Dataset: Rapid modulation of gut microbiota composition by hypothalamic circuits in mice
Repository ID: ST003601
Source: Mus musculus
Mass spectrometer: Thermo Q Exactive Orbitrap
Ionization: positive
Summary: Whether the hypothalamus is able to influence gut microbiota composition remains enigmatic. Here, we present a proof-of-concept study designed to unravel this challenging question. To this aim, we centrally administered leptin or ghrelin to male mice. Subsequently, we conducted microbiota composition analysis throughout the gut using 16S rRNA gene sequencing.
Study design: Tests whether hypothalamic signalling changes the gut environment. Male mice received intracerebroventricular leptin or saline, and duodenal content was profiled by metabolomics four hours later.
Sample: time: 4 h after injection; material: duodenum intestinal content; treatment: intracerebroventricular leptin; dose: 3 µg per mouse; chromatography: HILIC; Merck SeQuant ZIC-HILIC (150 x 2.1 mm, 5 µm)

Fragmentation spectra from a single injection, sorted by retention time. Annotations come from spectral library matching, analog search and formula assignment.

MsmsSpectrum(id=1, energy=53, rt_sec=621, precursor_mz=128.0705, precursor_charge="1+", peaks=[(69.0337,0.023),(86.0601,0.020),(87.0442,1.000,"C4H7O2+ (C2H3N lost)"),(128.0709,0.013,"precursor")])
Result: Ion formula C6H10NO2+; adduct and structure open.

MsmsSpectrum(id=2, energy=53, rt_sec=624, precursor_mz=255.0972, precursor_charge="1+", peaks=[(55.0183,0.036,"C3H3O+"),(57.0339,0.051,"C3H5O+ (C8H10N2O4 lost)"),(69.0337,0.031,"C4H5O+ (C7H10N2O4 lost)"),(71.0129,0.037,"C3H3O2+ (C8H12N2O3 lost)"),(73.0286,0.020,"C3H5O2+ (C8H10N2O3 lost)"),(78.0340,0.071,"C5H4N+ (C6H11NO5 lost)"),(80.0496,0.203,"C5H6N+ (C6H9NO5 lost)"),(85.0285,0.021,"C4H5O2+ (C7H10N2O3 lost)"),(96.0445,0.084,"C5H6NO+ (C6H9NO4 lost)"),(97.0284,0.011),(106.0289,0.088,"C6H4NO+ (C5H11NO4 lost)"),(115.0391,0.013),(123.0555,1.000,"C6H7N2O+ (C5H8O4 lost)"),(133.0500,0.023)])
Result: [M]+ of Nicotinamide riboside (C11H15N2O5); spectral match. NC(=O)c1ccc[n+](C2OC(CO)C(O)C2O)c1 Isomers are not excluded.

MsmsSpectrum(id=3, energy=53, rt_sec=627, precursor_mz=162.1125, precursor_charge="1+", peaks=[(57.0339,0.046,"C3H5O+ (C4H11NO2 lost)"),(58.0655,0.104,"C3H8N+ (C4H8O3 lost)"),(59.0733,0.045),(60.0811,0.334,"C3H10N+ (C4H6O3 lost)"),(61.0287,0.006),(85.0285,0.195,"C4H5O2+ (C3H11NO lost)"),(102.0915,0.151,"C5H12NO+ (C2H4O2 lost)"),(103.0391,0.388,"C4H7O3+ (C3H9N lost)"),(162.1127,1.000,"precursor")])
Result: Ion formula C7H16NO3+; adduct and structure open. Likely class: Organonitrogen compounds.

MsmsSpectrum(id=4, energy=53, rt_sec=627, precursor_mz=311.0726, precursor_charge="1+", peaks=[(54.0342,0.018),(56.0499,0.141,"C3H6N+"),(58.9953,0.237,"C2H3S+"),(60.9161,0.016),(61.0110,0.857,"C2H5S+"),(68.0497,0.470,"C4H6N+"),(70.0653,0.030),(76.0217,0.025),(84.0445,0.787,"C4H6NO+"),(85.0285,0.020),(86.9899,0.032),(88.0217,1.000,"C3H6NS+"),(92.9827,0.069),(96.0446,0.047,"C5H6NO+"),(96.9396,0.021),(98.0604,0.030),(98.9017,0.019),(105.0008,0.022),(114.0552,0.254,"C5H8NO2+ (C5H11NO3S2 lost)"),(122.0272,0.068,"C3H8NO2S+ (C7H11NO3S lost)"),(130.0503,0.089,"C5H8NO3+ (C5H11NO2S2 lost)"),(134.0271,0.492,"C4H8NO2S+ (C6H11NO3S lost)"),(142.0325,0.024),(142.0499,0.078,"C6H8NO3+ (C4H11NO2S2 lost)"),(172.0430,0.023),(182.0306,0.313,"C5H12NO2S2+ (C5H7NO3 lost)"),(245.0597,0.042,"C9H13N2O4S+ (CH6OS lost)"),(263.0698,0.142,"C9H15N2O5S+ (CH4S lost)"),(265.9942,0.019),(294.0446,0.034),(311.0733,0.512,"precursor")])
Result: Ion C10H19N2O5S2+, likely [M+H]+ of C10H18N2O5S2; structure open. Likely class: Carboxylic acids and derivatives.
Ranked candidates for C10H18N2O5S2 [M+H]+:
- 0.22 CSCSCC(NC(=O)CCC(N)C(=O)O)C(=O)O (in silico)
- 0.78 something else

MsmsSpectrum(id=5, energy=53, rt_sec=630, precursor_mz=127.1229, precursor_charge="1+", peaks=[(55.0547,0.023),(56.0498,0.012),(58.0655,0.127,"C3H8N+ (C4H7N lost)"),(69.0336,0.015),(70.0653,0.019),(81.0448,0.075),(84.0809,1.000,"C5H10N+ (C2H5N lost)"),(86.0601,0.055),(86.0965,0.047,"C5H12N+ (C2H3N lost)"),(127.1231,0.093,"precursor")])
Result: Ion C7H15N2+, likely [M+H]+ of C7H14N2; structure open.

MsmsSpectrum(id=6, energy=53, rt_sec=637, precursor_mz=146.0812, precursor_charge="1+", peaks=[(58.0654,0.047,"C3H8N+ (C3H4O3 lost)"),(62.9293,0.081),(64.0160,0.048),(72.0809,0.080,"C4H10N+ (C2H2O3 lost)"),(82.0650,0.171,"C5H8N+ (CH2O2 + H2O lost)"),(83.0494,0.040,"C5H7O+ (CH5NO2 lost)"),(84.9042,0.036),(87.0443,0.048,"C4H7O2+ (C2H5NO lost)"),(92.0016,0.048),(98.0604,0.039),(100.0758,1.000,"C5H10NO+ (CH2O2 lost)"),(100.1120,0.033),(105.0699,0.089),(128.0707,0.078,"C6H10NO2+ (H2O lost)"),(139.8356,0.037),(146.0815,0.321,"precursor")])
Result: Ion C6H12NO3+, likely [M+H]+ of C6H11NO3; structure open.

MsmsSpectrum(id=7, energy=53, rt_sec=646, precursor_mz=187.1077, precursor_charge="1+", peaks=[(70.0653,1.000,"C4H8N+ (C4H7NO3 lost)"),(92.0020,0.015),(146.0816,0.011),(187.1079,0.108,"precursor")])
Result: Ion C8H15N2O3+, likely [M+H]+ of C8H14N2O3; structure open.
Ranked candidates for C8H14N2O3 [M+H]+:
- 0.12 H-pro-ala-oh, CC(NC(=O)C1CCCN1)C(=O)O
- 0.88 something else

MsmsSpectrum(id=8, energy=53, rt_sec=649, precursor_mz=162.1126, precursor_charge="1+", peaks=[(57.0339,0.042,"C3H5O+ (C4H11NO2 lost)"),(58.0655,0.108,"C3H8N+ (C4H8O3 lost)"),(59.0732,0.047),(60.0811,0.326,"C3H10N+ (C4H6O3 lost)"),(61.0287,0.008),(85.0285,0.170,"C4H5O2+ (C3H11NO lost)"),(102.0915,0.147,"C5H12NO+ (C2H4O2 lost)"),(103.0391,0.362,"C4H7O3+ (C3H9N lost)"),(162.1127,1.000,"precursor")])
Result: Ion formula C7H16NO3+; adduct and structure open. Likely class: Organonitrogen compounds.

MsmsSpectrum(id=9, energy=53, rt_sec=653, precursor_mz=229.1546, precursor_charge="1+", peaks=[(53.9674,0.010),(55.0181,0.014),(58.0655,0.132,"C3H8N+ (C8H13NO3 lost)"),(59.0733,0.026),(60.0811,0.072,"C3H10N+ (C8H11NO3 lost)"),(68.0495,0.028),(70.0653,0.879,"C4H8N+ (C7H13NO3 lost)"),(96.0807,0.095,"C6H10N+ (C5H11NO3 lost)"),(114.0548,0.030),(114.0920,0.015),(116.0708,0.021),(124.0758,0.052,"C7H10NO+ (C4H11NO2 lost)"),(142.0864,0.285,"C7H12NO2+ (C4H9NO lost)"),(229.1548,1.000,"precursor")])
Result: Ion formula C11H21N2O3+; adduct and structure open.
Ranked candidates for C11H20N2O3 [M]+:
- 0.30 Tmap, CC(C(=O)N1CCCC1C(=O)[O-])[N+](C)(C)C
- 0.70 something else

MsmsSpectrum(id=10, energy=53, rt_sec=656, precursor_mz=167.0484, precursor_charge="1+", peaks=[(108.0115,0.229,"C2H6NO2S+ (C2H5NO lost)"),(121.0843,0.016),(126.0221,1.000,"C2H8NO3S+ (C2H3N lost)")])
Result: Ion formula C4H11N2O3S+; adduct and structure open. Likely class: Organic sulfonic acids and derivatives.

MsmsSpectrum(id=11, energy=53, rt_sec=658, precursor_mz=104.0706, precursor_charge="1+", peaks=[(56.0499,0.011),(58.0655,0.369),(60.0811,0.124,"C3H10N+ (CO2 lost)"),(61.0109,0.033),(62.0603,0.011),(68.0497,0.036,"C4H6N+ (2 H2O lost)"),(69.0337,0.347,"C4H5O+ (H2O + NH3 lost)"),(86.0601,0.268,"C4H8NO+ (H2O lost)"),(87.0442,1.000,"C4H7O2+ (NH3 lost)"),(104.0707,0.104,"precursor")])
Result: [M+H]+ of gamma-Aminobutyric acid (C4H9NO2); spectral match. OC(=O)CCCN Ambiguous: 3-aminoisobutanoic acid (CC(CN)C(=O)O) fits too.

MsmsSpectrum(id=12, energy=53, rt_sec=662, precursor_mz=241.1544, precursor_charge="1+", peaks=[(53.9069,0.008),(58.0655,0.353,"C3H8N+ (C9H13NO3 lost)"),(70.0652,0.092,"C4H8N+ (C8H13NO3 lost)"),(73.0675,0.009),(84.0809,0.113,"C5H10N+ (C7H11NO3 lost)"),(98.0967,0.013),(116.0704,0.017,"C5H10NO2+ (C7H11NO lost)"),(128.1071,0.022,"C7H14NO+ (C5H7NO2 lost)"),(144.1024,0.012),(196.0964,0.047,"C10H14NO3+ (C2H7N lost)"),(241.1547,1.000,"precursor")])
Result: Ion formula C12H21N2O3+; adduct and structure open. Likely class: Carboxylic acids and derivatives.
Ranked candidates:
- 0.30 N,N-dimethyl-prolyl-proline, C[N+]1(C)CCCC1C(=O)N1CCCC1C(=O)O as [M]+
- 0.03 CN(C)CCC=CC(=O)N1CCCC1C(=O)O as [M+H]+ (in silico)
- 0.67 something else
